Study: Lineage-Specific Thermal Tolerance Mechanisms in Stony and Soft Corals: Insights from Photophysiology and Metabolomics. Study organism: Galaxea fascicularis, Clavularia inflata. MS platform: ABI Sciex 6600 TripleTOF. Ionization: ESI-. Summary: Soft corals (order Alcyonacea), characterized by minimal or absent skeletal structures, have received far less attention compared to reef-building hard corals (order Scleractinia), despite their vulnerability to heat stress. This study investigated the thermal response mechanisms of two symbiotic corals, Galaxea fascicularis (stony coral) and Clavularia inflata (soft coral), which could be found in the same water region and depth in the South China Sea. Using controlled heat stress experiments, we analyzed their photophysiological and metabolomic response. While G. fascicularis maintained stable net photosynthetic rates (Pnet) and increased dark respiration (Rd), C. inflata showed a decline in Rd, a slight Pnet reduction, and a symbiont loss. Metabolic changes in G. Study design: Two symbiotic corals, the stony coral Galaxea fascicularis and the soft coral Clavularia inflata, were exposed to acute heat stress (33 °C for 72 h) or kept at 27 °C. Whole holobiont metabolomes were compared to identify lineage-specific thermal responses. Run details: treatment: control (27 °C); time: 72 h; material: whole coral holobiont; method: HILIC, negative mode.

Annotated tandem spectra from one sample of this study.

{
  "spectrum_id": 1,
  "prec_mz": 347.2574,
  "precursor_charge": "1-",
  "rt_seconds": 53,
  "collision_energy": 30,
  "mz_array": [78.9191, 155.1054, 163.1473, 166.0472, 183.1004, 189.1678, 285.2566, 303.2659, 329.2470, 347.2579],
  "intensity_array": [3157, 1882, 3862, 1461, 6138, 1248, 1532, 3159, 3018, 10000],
  "assignment": ["", "", "C12H19-", "", "C10H15O3-", "", "C21H33- (loss of CH2O3)", "C21H35O- (loss of CO2)", "C22H33O2- (loss of H2O)", "precursor"]
}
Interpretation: [M-H]- of FA 22:4;O, C22H36O3. (p = 0.91)

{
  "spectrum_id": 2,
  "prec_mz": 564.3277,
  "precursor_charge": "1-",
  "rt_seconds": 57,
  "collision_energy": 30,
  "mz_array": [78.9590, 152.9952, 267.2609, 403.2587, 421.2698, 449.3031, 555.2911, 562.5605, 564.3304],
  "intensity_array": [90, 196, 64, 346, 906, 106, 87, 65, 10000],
  "assignment": ["O3P-", "C3H6O5P-", "", "C21H40O5P-", "C21H42O6P-", "C23H46O6P-", "", "", "precursor"]
}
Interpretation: Likely formula C27H52NO9P ([M-H]-, ion C27H51NO9P-). (p = 0.96)

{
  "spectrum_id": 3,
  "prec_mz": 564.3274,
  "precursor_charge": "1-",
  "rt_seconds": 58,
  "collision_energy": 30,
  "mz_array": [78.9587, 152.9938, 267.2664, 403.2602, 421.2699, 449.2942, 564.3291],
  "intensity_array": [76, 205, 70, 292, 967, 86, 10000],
  "assignment": ["O3P-", "C3H6O5P-", "C18H35O-", "C21H40O5P-", "C21H42O6P-", "C26H41O6-", "precursor"]
}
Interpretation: Likely formula C27H52NO9P ([M-H]-, ion C27H51NO9P-). (p = 0.97)

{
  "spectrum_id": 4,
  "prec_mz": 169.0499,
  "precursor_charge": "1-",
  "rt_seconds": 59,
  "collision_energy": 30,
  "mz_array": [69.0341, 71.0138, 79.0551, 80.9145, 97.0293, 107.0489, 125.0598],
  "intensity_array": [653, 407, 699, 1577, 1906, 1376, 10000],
  "assignment": ["C4H5O-", "C3H3O2- (loss of C5H6O2)", "C6H7- (loss of C2H2O4)", "", "C5H5O2- (loss of C3H4O2)", "C7H7O- (loss of CH2O3)", "C7H9O2- (loss of CO2)"]
}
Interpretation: Composition C8H9O4-; not identified further. (p = 1.00)

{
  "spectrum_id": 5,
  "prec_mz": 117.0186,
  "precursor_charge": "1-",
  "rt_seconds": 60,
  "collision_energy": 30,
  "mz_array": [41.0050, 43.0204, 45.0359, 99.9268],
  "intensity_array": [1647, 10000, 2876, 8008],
  "assignment": ["C2HO- (loss of C2H4O3)", "C2H3O- (loss of C2H2O3)", "C2H5O- (loss of C2O3)", ""]
}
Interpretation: Likely formula C4H6O4 ([M-H]-, ion C4H5O4-). (p = 0.99).
Candidates for C4H6O4 [M-H]-, with the chance of each: 2-ethoxy-2-oxoacetic acid, CCOC(=O)C(=O)O 36%; other 64%

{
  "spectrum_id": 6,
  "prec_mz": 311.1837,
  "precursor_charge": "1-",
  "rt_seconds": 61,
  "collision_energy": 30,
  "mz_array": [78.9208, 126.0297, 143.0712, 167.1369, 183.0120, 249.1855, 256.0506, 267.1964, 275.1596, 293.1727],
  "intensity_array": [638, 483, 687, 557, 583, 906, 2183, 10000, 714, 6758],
  "assignment": ["", "", "C7H11O3-", "", "", "C16H25O2- (loss of CH2O3)", "", "C16H27O3- (loss of CO2)", "", "C17H25O4- (loss of H2O)"]
}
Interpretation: Likely formula C17H28O5 ([M-H]-, ion C17H27O5-). (p = 0.95).
Candidates for C17H28O5 [M-H]-, with the chance of each: 11-(2-hydroxy-3,4-dimethyl-5-oxofuran-2-yl)undecanoic acid, CC1=C(C)C(O)(CCCCCCCCCCC(=O)O)OC1=O 35%; other 65%

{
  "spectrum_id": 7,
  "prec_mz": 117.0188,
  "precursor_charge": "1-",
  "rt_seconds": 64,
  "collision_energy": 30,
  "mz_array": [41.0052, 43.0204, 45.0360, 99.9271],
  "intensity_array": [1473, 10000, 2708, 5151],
  "assignment": ["", "C2H3O- (loss of C2H2O3)", "C2H5O- (loss of C2O3)", ""]
}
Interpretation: Likely formula C4H6O4 ([M-H]-, ion C4H5O4-). (p = 0.99).
Candidates for C4H6O4 [M-H]-, with the chance of each: 2-ethoxy-2-oxoacetic acid, CCOC(=O)C(=O)O 36%; other 64%

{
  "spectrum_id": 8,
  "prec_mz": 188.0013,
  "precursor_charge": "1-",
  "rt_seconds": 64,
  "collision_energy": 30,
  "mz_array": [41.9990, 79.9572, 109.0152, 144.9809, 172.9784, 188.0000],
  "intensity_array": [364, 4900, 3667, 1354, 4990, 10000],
  "assignment": ["CNO-", "", "", "", "", "precursor"]
}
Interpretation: Likely formula C6H7NO4S ([M-H]-, ion C6H6NO4S-). (p = 1.00).
Candidates for C6H7NO4S [M-H]-, with the chance of each: 5-methoxypyridine-3-sulfonic acid, COc1cncc(S(=O)(=O)O)c1 22%; 6-methoxypyridine-3-sulfonic acid, COc1ccc(S(=O)(=O)O)cn1 17%; other 61%

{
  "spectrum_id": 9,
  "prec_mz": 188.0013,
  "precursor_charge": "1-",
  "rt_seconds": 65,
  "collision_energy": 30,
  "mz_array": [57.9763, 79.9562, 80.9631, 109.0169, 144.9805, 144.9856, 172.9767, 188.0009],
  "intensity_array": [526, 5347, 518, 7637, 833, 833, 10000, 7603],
  "assignment": ["CNS-", "", "", "", "", "", "", "precursor"]
}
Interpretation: Likely formula C6H7NO4S ([M-H]-, ion C6H6NO4S-). (p = 1.00).
Candidates for C6H7NO4S [M-H]-, with the chance of each: 5-methoxypyridine-3-sulfonic acid, COc1cncc(S(=O)(=O)O)c1 22%; 6-methoxypyridine-3-sulfonic acid, COc1ccc(S(=O)(=O)O)cn1 17%; other 61%

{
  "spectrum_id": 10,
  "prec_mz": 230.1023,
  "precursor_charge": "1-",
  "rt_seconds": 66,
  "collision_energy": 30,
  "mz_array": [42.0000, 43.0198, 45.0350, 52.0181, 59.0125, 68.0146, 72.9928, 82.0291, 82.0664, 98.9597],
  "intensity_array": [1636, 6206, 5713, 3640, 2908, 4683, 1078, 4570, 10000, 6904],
  "assignment": ["CNO-", "C2H3O-", "C2H5O-", "C3H2N-", "C2H3O2-", "C3H2NO-", "C2HO3-", "C4H4NO-", "C5H8N-", ""]
}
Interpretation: Likely formula C10H17NO5 ([M-H]-, ion C10H16NO5-). Likely class: Carboxylic acids and derivatives. (p = 0.92).
Candidates for C10H17NO5 [M-H]-, with the chance of each: CCOC(=O)C(=O)NC(CC(C)C)C(=O)O (in silico) 19%; other 81%

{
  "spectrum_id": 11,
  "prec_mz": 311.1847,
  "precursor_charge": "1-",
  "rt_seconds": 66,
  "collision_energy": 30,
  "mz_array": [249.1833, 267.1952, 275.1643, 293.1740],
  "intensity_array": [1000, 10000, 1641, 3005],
  "assignment": ["C16H25O2- (loss of CH2O3)", "C16H27O3- (loss of CO2)", "C17H23O3- (loss of 2 H2O)", "C17H25O4- (loss of H2O)"]
}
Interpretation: Likely formula C17H28O5 ([M-H]-, ion C17H27O5-). (p = 0.97).
Candidates for C17H28O5 [M-H]-, with the chance of each: 11-(2-hydroxy-3,4-dimethyl-5-oxofuran-2-yl)undecanoic acid, CC1=C(C)C(O)(CCCCCCCCCCC(=O)O)OC1=O 35%; other 65%

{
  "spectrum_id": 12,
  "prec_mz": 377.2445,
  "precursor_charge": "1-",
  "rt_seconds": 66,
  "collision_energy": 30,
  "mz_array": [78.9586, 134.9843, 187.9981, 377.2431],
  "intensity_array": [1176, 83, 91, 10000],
  "assignment": ["O3P-", "C3H4O4P-", "", "precursor"]
}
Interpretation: Likely formula C19H39O5P ([M-H]-, ion C19H38O5P-). (p = 0.97).
Candidates for C19H39O5P [M-H]-, with the chance of each: CCCCCCCCCCCCCCCCOCC1COP(=O)(O)O1 12%; other 88%
